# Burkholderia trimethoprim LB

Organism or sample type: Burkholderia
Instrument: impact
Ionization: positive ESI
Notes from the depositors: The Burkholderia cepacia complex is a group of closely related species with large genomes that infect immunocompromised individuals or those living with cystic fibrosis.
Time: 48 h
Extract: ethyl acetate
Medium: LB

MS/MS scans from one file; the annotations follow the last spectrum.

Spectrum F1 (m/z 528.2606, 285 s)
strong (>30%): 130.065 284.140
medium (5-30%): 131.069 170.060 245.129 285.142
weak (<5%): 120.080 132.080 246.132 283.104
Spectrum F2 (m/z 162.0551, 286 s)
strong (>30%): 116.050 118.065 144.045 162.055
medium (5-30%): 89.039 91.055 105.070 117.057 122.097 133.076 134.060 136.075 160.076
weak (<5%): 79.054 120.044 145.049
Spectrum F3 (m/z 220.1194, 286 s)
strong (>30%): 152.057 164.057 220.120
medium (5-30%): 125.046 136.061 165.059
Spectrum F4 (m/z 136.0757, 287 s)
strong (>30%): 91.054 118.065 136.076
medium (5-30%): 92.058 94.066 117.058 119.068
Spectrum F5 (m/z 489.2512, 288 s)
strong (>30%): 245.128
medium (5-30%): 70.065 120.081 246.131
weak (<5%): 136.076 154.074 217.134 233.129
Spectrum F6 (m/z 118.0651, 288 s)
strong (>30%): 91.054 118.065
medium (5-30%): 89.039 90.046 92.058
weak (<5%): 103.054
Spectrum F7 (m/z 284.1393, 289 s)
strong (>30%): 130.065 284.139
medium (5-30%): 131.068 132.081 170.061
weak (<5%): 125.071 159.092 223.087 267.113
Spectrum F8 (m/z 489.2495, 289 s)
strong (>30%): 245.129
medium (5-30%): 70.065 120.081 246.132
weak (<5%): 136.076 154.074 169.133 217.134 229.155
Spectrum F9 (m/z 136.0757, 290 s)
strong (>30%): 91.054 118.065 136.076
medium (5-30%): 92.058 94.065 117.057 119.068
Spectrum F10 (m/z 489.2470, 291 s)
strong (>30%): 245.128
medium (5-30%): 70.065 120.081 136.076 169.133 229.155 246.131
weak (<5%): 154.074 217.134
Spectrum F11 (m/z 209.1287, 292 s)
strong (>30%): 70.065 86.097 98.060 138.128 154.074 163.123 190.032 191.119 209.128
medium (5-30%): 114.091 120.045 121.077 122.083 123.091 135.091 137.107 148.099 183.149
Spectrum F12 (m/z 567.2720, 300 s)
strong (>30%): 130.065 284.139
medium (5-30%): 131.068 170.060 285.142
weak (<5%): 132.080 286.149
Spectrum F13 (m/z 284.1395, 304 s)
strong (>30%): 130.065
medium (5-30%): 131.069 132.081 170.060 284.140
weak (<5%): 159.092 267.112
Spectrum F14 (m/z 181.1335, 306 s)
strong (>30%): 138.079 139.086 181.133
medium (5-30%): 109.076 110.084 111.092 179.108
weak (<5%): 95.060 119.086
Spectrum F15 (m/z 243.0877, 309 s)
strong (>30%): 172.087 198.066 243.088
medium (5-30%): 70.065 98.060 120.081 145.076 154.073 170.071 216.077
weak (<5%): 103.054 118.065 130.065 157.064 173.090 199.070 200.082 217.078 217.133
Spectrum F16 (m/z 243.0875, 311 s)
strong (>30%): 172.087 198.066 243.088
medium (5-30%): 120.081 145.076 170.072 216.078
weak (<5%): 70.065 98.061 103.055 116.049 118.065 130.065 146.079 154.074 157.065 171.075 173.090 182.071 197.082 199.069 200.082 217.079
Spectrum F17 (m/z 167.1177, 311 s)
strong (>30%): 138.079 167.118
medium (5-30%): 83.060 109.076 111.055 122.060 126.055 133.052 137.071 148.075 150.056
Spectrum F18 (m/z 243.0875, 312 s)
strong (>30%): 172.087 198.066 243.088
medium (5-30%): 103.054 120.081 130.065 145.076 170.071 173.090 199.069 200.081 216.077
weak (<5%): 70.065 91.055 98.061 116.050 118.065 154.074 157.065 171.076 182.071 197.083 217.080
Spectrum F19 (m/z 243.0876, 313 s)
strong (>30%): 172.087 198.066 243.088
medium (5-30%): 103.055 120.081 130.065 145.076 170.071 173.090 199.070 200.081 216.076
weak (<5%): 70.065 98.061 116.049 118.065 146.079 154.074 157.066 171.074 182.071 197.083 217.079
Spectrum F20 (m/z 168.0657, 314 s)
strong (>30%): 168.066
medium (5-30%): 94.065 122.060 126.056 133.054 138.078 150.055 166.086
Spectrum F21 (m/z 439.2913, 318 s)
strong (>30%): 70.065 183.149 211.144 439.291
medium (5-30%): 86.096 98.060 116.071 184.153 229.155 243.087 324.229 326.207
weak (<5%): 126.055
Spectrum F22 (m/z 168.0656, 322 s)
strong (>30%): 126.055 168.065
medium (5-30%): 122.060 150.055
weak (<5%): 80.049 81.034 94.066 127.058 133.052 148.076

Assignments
F1 (528.2606): Ion formula C30H34N5O4+; adduct and structure open.
Fragment ions: m/z 130.065 C9H8N+ | m/z 132.080 C9H10N+ | m/z 170.060 C11H8NO+ | m/z 245.129 C14H17N2O2+ | m/z 284.140 C16H18N3O2+
F2 (162.0551): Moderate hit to Indole-3-carboxylic acid, O=C(O)c1c[nH]c2ccccc12; C9H7NO2 as [M+H]+. The formula is firmer than the structure.
Fragment ions: m/z 89.039 C7H5+ (C2H3NO2 lost) | m/z 91.055 C7H7+ (C2HNO2 lost) | m/z 116.050 C8H6N+ (CH2O2 lost) | m/z 117.057 C8H7N+• | m/z 118.065 C8H8N+ (CO2 lost) | m/z 144.045 C9H6NO+ (H2O lost) | m/z 162.055 C9H8NO2+ precursor
F3 (220.1194): C10H14N5O+; most likely C10H13N5O as [M+H]+. No structure assigned.
Structure candidates for C10H13N5O [M+H]+, most likely first: 8-oxo-isopentenyladenine, CC(C)=CCNc1ncnc2[nH]c(=O)[nH]c12 42% | 6-(3-methylbut-2-enylimino)-3,5-dihydropurin-2-one, CC(C)=CCN=C1NC(=O)NC2=NC=NC21 18% | none of these 40%
Fragment ions: m/z 125.046 C4H5N4O+ (C6H9N lost) | m/z 136.061 C5H6N5+ (C5H8O lost) | m/z 152.057 C5H6N5O+ (C5H8 lost) | m/z 164.057 C6H6N5O+ (C4H8 lost) | m/z 220.120 C10H14N5O+ precursor
F4 (136.0757): Ion formula C8H10NO+; adduct and structure open.
Fragment ions: m/z 91.054 C7H7+ (CH3NO lost) | m/z 94.066 C6H8N+ (C2H2O lost) | m/z 117.058 C8H7N+• | m/z 118.065 C8H8N+ (H2O lost) | m/z 136.076 C8H10NO+ precursor
F5 (489.2512): Ion formula C28H33N4O4+; adduct and structure open. Class: Carboxylic acids and derivatives.
Fragment ions: m/z 70.065 C4H8N+ | m/z 120.081 C8H10N+ | m/z 245.128 C14H17N2O2+
F6 (118.0651): Ion formula C8H8N+; adduct and structure open. May be an in-source fragment.
Fragment ions: m/z 89.039 C7H5+ (CH3N lost) | m/z 90.046 C7H6+• | m/z 91.054 C7H7+ (HCN lost) | m/z 118.065 C8H8N+ precursor
F7 (284.1393): C16H17N3O2, seen as [M+H]+. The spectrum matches cyclo(L-Trp-L-Pro), O=C1NC(Cc2c[nH]c3ccccc23)C(=O)N2CCCC12 (MSI level 2). Co-elutes with F1, which gives this ion as a fragment: possibly formed in the source.
Fragment ions: m/z 125.071 C6H9N2O+ | m/z 130.065 C9H8N+ indolylmethyl (quinolinium) | m/z 132.081 C9H10N+ (*Cc1c[nH]c2ccccc12) | m/z 159.092 C10H11N2+ tryptophan immonium | m/z 170.061 C11H8NO+ | m/z 284.139 C16H18N3O2+ precursor
F8 (489.2495): Ion formula C28H33N4O4+; adduct and structure open.
Fragment ions: m/z 70.065 C4H8N+ | m/z 120.081 C8H10N+ | m/z 245.129 C14H17N2O2+
F9 (136.0757): Ion formula C8H10NO+; adduct and structure open.
Fragment ions: m/z 91.054 C7H7+ (CH3NO lost) | m/z 94.065 C6H8N+ (C2H2O lost) | m/z 117.057 C8H7N+• | m/z 118.065 C8H8N+ (H2O lost) | m/z 136.076 C8H10NO+ precursor
F10 (489.2470): Ion formula C28H33N4O4+; adduct and structure open.
Fragment ions: m/z 70.065 C4H8N+ | m/z 120.081 C8H10N+ | m/z 136.076 C8H10NO+ | m/z 169.133 C9H17N2O+ | m/z 217.134 C13H17N2O+ | m/z 229.155 C11H21N2O3+ | m/z 245.128 C14H17N2O2+
F11 (209.1287): Ion formula C11H17N2O2+; adduct and structure open.
Fragment ions: m/z 70.065 C4H8N+ | m/z 86.097 C5H12N+ | m/z 98.060 C5H8NO+ | m/z 114.091 C6H12NO+ (C5H5NO lost) | m/z 120.045 C7H6NO+ (C4H11NO lost) | m/z 122.083 C7H10N2+• | m/z 123.091 C7H11N2+ (C4H6O2 lost) | m/z 135.091 C8H11N2+ (C3H6O2 lost) | m/z 137.107 C8H13N2+ (C3H4O2 lost) | m/z 138.128 C9H16N+ (C2HNO2 lost) | m/z 148.099 C9H12N2+• | m/z 154.074 C7H10N2O2+• | m/z 163.123 C10H15N2+ (CH2O2 lost) | m/z 209.128 C11H17N2O2+ precursor
F12 (567.2720): Ion formula C32H35N6O4+; adduct and structure open.
Fragment ions: m/z 130.065 C9H8N+ | m/z 132.080 C9H10N+ | m/z 170.060 C11H8NO+ | m/z 284.139 C16H18N3O2+
F13 (284.1395): [M+H]+, C16H17N3O2, O=C1NC(Cc2c[nH]c3ccccc23)C(=O)N2CCCC12, cyclo(L-Trp-L-Pro) [level 2].
Fragment ions: m/z 130.065 C9H8N+ indolylmethyl (quinolinium) | m/z 132.081 C9H10N+ (*Cc1c[nH]c2ccccc12) | m/z 159.092 C10H11N2+ tryptophan immonium | m/z 170.060 C11H8NO+ | m/z 284.140 C16H18N3O2+ precursor
F14 (181.1335): C10H17N2O+; most likely C10H16N2O as [M+H]+. No structure assigned. Class: Diazines.
Structure candidates for C10H16N2O [M+H]+, most likely first: 5,6-dimethyl-3-(2-methylpropyl)-1H-pyrazin-2-one, Cc1nc(CC(C)C)c(=O)[nH]c1C 9% | 1,6-dimethyl-3-(2-methylpropyl)pyrazin-2-one, Cc1cnc(CC(C)C)c(=O)n1C 5% | none of these 86%
Fragment ions: m/z 95.060 C5H7N2+ (C5H10O lost) | m/z 109.076 C6H9N2+ (C4H8O lost) | m/z 111.092 C6H11N2+ (C4H6O lost) | m/z 119.086 C9H11+ (CH6N2O lost) | m/z 138.079 C7H10N2O+• | m/z 139.086 C7H11N2O+ (C3H6 lost) | m/z 181.133 C10H17N2O+ precursor
F15 (243.0877): Formula C12H10N4O2, ion [M+H]+. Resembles lumichrome (Cc1cc2nc3[nH]c(=O)[nH]c(=O)c3nc2cc1C) but not peak for peak; possibly an isomer.
Fragment ions: m/z 103.054 C8H7+ | m/z 118.065 C8H8N+ | m/z 130.065 C9H8N+ | m/z 145.076 C9H9N2+ (C3H2N2O2 lost) | m/z 170.071 C10H8N3+ (C2H3NO2 lost) | m/z 172.087 C10H10N3+ (C2HNO2 lost) | m/z 198.066 C11H8N3O+ (CH3NO lost) | m/z 200.082 C11H10N3O+ (HNCO lost) | m/z 216.077 C11H10N3O2+ (HCN lost) | m/z 243.088 C12H11N4O2+ precursor
F16 (243.0875): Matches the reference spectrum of lumichrome. Formula C12H10N4O2, ion [M+H]+, structure Cc1cc2nc3[nH]c(=O)[nH]c(=O)c3nc2cc1C.
Fragment ions: m/z 103.055 C8H7+ | m/z 118.065 C8H8N+ | m/z 130.065 C9H8N+ | m/z 145.076 C9H9N2+ (C3H2N2O2 lost) | m/z 170.072 C10H8N3+ (C2H3NO2 lost) | m/z 172.087 C10H10N3+ (C2HNO2 lost) | m/z 182.071 C11H8N3+ (CH3NO2 lost) | m/z 197.082 C11H9N4+ (CH2O2 lost) | m/z 198.066 C11H8N3O+ (CH3NO lost) | m/z 200.082 C11H10N3O+ (HNCO lost) | m/z 216.078 C11H10N3O2+ (HCN lost) | m/z 243.088 C12H11N4O2+ precursor
F17 (167.1177): C9H15N2O+; most likely C9H14N2O as [M+H]+. No structure assigned.
Structure candidates for C9H14N2O [M+H]+, most likely first: CCC(C)c1nccnc1OC 43% | CCCc1nc(C)cnc1OC (in silico) 4% | none of these 53%
Fragment ions: m/z 83.060 C4H7N2+ (C5H8O lost) | m/z 109.076 C6H9N2+ (C3H6O lost) | m/z 111.055 C5H7N2O+ (C4H8 lost) | m/z 122.060 C7H8NO+ (C2H7N lost) | m/z 137.071 C7H9N2O+ (C2H6 lost) | m/z 138.079 C7H10N2O+• | m/z 167.118 C9H15N2O+ precursor
F18 (243.0875): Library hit: lumichrome; C12H10N4O2; [M+H]+; c1(=O)[nH]c(=O)c2nc3cc(C)c(C)cc3nc2[nH]1.
Fragment ions: m/z 91.055 C7H7+ | m/z 103.054 C8H7+ | m/z 118.065 C8H8N+ | m/z 130.065 C9H8N+ | m/z 145.076 C9H9N2+ (C3H2N2O2 lost) | m/z 170.071 C10H8N3+ (C2H3NO2 lost) | m/z 172.087 C10H10N3+ (C2HNO2 lost) | m/z 182.071 C11H8N3+ (CH3NO2 lost) | m/z 197.083 C11H9N4+ (CH2O2 lost) | m/z 198.066 C11H8N3O+ (CH3NO lost) | m/z 200.081 C11H10N3O+ (HNCO lost) | m/z 216.077 C11H10N3O2+ (HCN lost) | m/z 243.088 C12H11N4O2+ precursor
F19 (243.0876): Putatively lumichrome (C12H10N4O2, [M+H]+): Cc1cc2nc3[nH]c(=O)[nH]c(=O)c3nc2cc1C.
Fragment ions: m/z 103.055 C8H7+ | m/z 118.065 C8H8N+ | m/z 130.065 C9H8N+ | m/z 145.076 C9H9N2+ (C3H2N2O2 lost) | m/z 170.071 C10H8N3+ (C2H3NO2 lost) | m/z 172.087 C10H10N3+ (C2HNO2 lost) | m/z 182.071 C11H8N3+ (CH3NO2 lost) | m/z 197.083 C11H9N4+ (CH2O2 lost) | m/z 198.066 C11H8N3O+ (CH3NO lost) | m/z 200.081 C11H10N3O+ (HNCO lost) | m/z 216.076 C11H10N3O2+ (HCN lost) | m/z 243.088 C12H11N4O2+ precursor
F20 (168.0657): C8H10NO3+; most likely C8H9NO3 as [M+H]+. No structure assigned.
Structure candidates for C8H9NO3 [M+H]+, most likely first: 2-acetyl-3-hydroxy-1-methylpyridin-4-one, CC(=O)c1c(O)c(=O)ccn1C 18% | none of these 82%
Fragment ions: m/z 94.065 C6H8N+ (C2H2O3 lost) | m/z 122.060 C7H8NO+ (CH2O2 lost) | m/z 126.056 C6H8NO2+ (C2H2O lost) | m/z 150.055 C8H8NO2+ (H2O lost) | m/z 168.066 C8H10NO3+ precursor
F21 (439.2913): C22H39N4O5+; most likely C22H38N4O5 as [M+H]+. No structure assigned.
Structure candidates for C22H38N4O5 [M+H]+, most likely first: CC(C)CC(N)C(=O)N1CCCC1C(=O)NC(CC(C)C)C(=O)N1CCCC1C(=O)O (in silico) 7% | CCC(C)C(N)C(=O)N1CCCC1C(=O)NC(CC(C)C)C(=O)N1CCCC1C(=O)O (in silico) 4% | CCC(C)C(NC(=O)C1CCCN1C(=O)C(N)CC(C)C)C(=O)N1CCCC1C(=O)O (in silico) 3% | none of these 86%
Fragment ions: m/z 70.065 C4H8N+ | m/z 86.096 C5H12N+ | m/z 98.060 C5H8NO+ | m/z 116.071 C5H10NO2+ | m/z 126.055 C6H8NO2+ | m/z 183.149 C10H19N2O+ | m/z 211.144 C11H19N2O2+ | m/z 229.155 C11H21N2O3+ | m/z 324.229 C17H30N3O3+ | m/z 326.207 C16H28N3O4+ | m/z 439.291 C22H39N4O5+ precursor
F22 (168.0656): C8H10NO3+; most likely C8H9NO3 as [M+H]+. No structure assigned.
Structure candidates for C8H9NO3 [M+H]+, most likely first: 2-acetyl-3-hydroxy-1-methylpyridin-4-one, CC(=O)c1c(O)c(=O)ccn1C 6% | Pyridoxal, Cc1ncc(CO)c(C=O)c1O 5% | none of these 89%
Fragment ions: m/z 80.049 C5H6N+ (C3H4O3 lost) | m/z 81.034 C5H5O+ (C3H5NO2 lost) | m/z 94.066 C6H8N+ (C2H2O3 lost) | m/z 122.060 C7H8NO+ (CH2O2 lost) | m/z 126.055 C6H8NO2+ (C2H2O lost) | m/z 133.052 C8H7NO+• | m/z 150.055 C8H8NO2+ (H2O lost) | m/z 168.065 C8H10NO3+ precursor
